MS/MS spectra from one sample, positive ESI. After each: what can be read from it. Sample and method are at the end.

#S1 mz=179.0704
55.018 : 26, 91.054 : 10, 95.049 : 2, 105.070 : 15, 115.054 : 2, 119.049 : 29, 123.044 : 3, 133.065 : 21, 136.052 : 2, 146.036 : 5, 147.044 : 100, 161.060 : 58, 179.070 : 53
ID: Neutral formula C10H10O3 ([M+H]+); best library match Coniferyl aldehyde, SMILES COc1cc(C=CC=O)ccc1O. Elutes at 3.0 min.
Peak assignments: 179.070 precursor; 161.060 C10H9O2+; 147.044 C9H7O2+ coumaroyl acylium; 133.065 C9H9O+; 123.044 C7H7O2+ (*c1ccc(O)c(OC)c1); 119.049 C8H7O+; 115.054 C9H7+; 105.070 C8H9+; 95.049 C6H7O+; 91.054 C7H7+ benzyl/tropylium; 55.018 C3H3O+

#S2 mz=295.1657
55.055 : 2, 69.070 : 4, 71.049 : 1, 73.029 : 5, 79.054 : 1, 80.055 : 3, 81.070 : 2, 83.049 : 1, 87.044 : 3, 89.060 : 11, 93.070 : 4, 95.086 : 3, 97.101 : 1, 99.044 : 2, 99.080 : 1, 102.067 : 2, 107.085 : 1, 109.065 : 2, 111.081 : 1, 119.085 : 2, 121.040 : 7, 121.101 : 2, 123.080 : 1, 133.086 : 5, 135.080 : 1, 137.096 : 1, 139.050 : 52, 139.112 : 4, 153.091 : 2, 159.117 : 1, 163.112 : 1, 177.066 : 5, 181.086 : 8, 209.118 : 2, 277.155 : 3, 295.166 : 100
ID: Ion formula probably C15H23N2O4+. Elutes at 3.0 min.
Peak assignments: 295.166 precursor; 277.155 C15H21N2O3+; 181.086 C10H13O3+; 177.066 C9H9N2O2+; 139.112 C9H15O+; 139.050 C6H7N2O2+; 121.040 C6H5N2O+; 95.086 C7H11+; 93.070 C7H9+; 87.044 C4H7O2+; 73.029 C3H5O2+; 69.070 C5H9+; 55.055 C4H7+

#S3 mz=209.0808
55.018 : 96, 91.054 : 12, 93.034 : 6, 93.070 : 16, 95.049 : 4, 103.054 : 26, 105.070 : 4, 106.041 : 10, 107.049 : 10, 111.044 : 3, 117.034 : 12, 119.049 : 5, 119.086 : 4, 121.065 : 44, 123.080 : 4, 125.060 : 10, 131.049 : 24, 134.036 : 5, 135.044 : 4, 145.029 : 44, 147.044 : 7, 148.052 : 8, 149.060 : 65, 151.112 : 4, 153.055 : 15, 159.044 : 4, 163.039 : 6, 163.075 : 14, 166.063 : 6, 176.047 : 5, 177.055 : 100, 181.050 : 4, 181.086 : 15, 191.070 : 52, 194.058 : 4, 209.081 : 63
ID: Sinapaldehyde, C11H12O4, [M+H]+, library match (level 2). SMILES COc1cc(C=CC=O)cc(OC)c1O. Elutes at 3.0 min.
Peak assignments: 209.081 precursor; 191.070 C11H11O3+; 177.055 C10H9O3+ feruloyl acylium; 159.044 C10H7O2+; 153.055 C8H9O3+ (*c1cc(OC)c(O)c(OC)c1); 149.060 C9H9O2+; 147.044 C9H7O2+ coumaroyl acylium; 145.029 C9H5O2+; 131.049 C9H7O+; 121.065 C8H9O+; 119.049 C8H7O+; 117.034 C8H5O+; 107.049 C7H7O+; 103.054 C8H7+; 93.070 C7H9+; 91.054 C7H7+ benzyl/tropylium; 55.018 C3H3O+

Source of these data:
Species: Homo sapiens
Instrument: Q Exactive
Material: skin swab
Dataset: Pharm vs Control Skin study
